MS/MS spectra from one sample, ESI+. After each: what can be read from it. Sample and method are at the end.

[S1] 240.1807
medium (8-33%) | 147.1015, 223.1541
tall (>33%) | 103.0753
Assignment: C10H22O5, seen as [M+NH4]+; assigned to Tetraglyme, COCCOCCOCCOCCOC. Likely class: Organooxygen compounds. It comes off at 3.8 min.
Ranked candidates for C10H22O5 [M+NH4]+: 97% Tetraglyme, COCCOCCOCCOCCOC | 3% other

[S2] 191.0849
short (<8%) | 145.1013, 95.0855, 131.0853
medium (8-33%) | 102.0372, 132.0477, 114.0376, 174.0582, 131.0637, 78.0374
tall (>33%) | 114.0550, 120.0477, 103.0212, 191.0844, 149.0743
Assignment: Ion formula C7H15N2O2S+; adduct and structure open. Likely class: Carboxylic acids and derivatives. It comes off at 3.8 min.

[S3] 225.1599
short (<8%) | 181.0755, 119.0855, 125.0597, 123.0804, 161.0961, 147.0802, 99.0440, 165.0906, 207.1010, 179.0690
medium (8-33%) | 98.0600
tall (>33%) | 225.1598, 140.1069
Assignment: Likely formula C12H20N2O2 ([M+H]+, ion C12H21N2O2+). It comes off at 3.8 min.
Ranked candidates for C12H20N2O2 [M+H]+: 11% 1-[4-(2-oxopyrrolidin-1-yl)butyl]pyrrolidin-2-one, O=C1CCCN1CCCCN1CCCC1=O | 6% N-[4-[[(E)-but-2-enoyl]amino]butyl]but-2-enamide, CC=CC(=O)NCCCCNC(=O)C=CC | 83% other

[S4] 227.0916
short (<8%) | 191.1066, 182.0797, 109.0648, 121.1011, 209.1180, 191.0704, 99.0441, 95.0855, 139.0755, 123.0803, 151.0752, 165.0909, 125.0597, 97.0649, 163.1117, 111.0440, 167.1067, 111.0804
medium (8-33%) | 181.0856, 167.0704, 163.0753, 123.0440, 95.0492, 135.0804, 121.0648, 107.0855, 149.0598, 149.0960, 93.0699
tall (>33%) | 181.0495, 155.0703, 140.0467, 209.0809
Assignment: Assigned ions: 209.0809 C11H13O4+, 181.0856 C10H13O3+, 181.0495 C9H9O4+, 167.0704 C9H11O3+, 163.0753 C10H11O2+, 155.0703 C8H11O3+. Likely formula C11H14O5 ([M+H]+, ion C11H15O5+). Likely class: Organooxygen compounds. It comes off at 3.8 min.
Ranked candidates for C11H14O5 [M+H]+: 40% COc1cc(C(=O)CCO)cc(OC)c1O | 60% other

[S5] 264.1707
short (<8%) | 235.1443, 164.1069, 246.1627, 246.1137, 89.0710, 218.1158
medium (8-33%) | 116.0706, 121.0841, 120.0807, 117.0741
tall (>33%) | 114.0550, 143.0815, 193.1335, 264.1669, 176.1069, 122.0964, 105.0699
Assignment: No annotation. It comes off at 3.8 min.

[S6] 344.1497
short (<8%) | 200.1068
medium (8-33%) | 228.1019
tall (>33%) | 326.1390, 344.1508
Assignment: Assigned ions: 326.1390 C19H20NO4+, 228.1019 C14H14NO2+, 200.1068 C13H14NO+. Tentative composition C19H22NO5+. It comes off at 3.8 min.

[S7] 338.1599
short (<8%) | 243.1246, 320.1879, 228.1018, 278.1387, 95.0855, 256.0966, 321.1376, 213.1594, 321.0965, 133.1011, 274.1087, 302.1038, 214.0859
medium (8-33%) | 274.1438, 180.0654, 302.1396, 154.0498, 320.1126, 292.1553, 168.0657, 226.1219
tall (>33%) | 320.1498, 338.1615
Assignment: Likely formula C17H23NO6 ([M+H]+, ion C17H24NO6+). It comes off at 3.8 min.

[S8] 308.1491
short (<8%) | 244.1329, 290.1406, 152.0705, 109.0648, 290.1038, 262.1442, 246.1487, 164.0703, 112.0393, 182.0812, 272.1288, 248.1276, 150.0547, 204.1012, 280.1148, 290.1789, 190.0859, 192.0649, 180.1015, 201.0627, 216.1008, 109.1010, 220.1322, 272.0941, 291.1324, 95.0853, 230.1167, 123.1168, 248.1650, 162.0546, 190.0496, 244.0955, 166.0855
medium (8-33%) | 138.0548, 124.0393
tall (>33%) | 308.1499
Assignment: Fragment formulas: 244.1329 C15H18NO2+, 138.0548 C7H8NO2+, 124.0393 C6H6NO2+. Likely formula C16H21NO5 ([M+H]+, ion C16H22NO5+). It comes off at 3.9 min.

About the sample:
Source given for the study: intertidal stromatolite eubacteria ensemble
MS platform: Q Exactive
Study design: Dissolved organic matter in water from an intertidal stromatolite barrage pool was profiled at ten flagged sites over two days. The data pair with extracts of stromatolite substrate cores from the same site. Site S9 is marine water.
Sample: site: S3; method: C18 reverse phase, positive ESI, Q Exactive; setting: stromatolite barrage pool; material: pool water (dissolved organic matter)
Data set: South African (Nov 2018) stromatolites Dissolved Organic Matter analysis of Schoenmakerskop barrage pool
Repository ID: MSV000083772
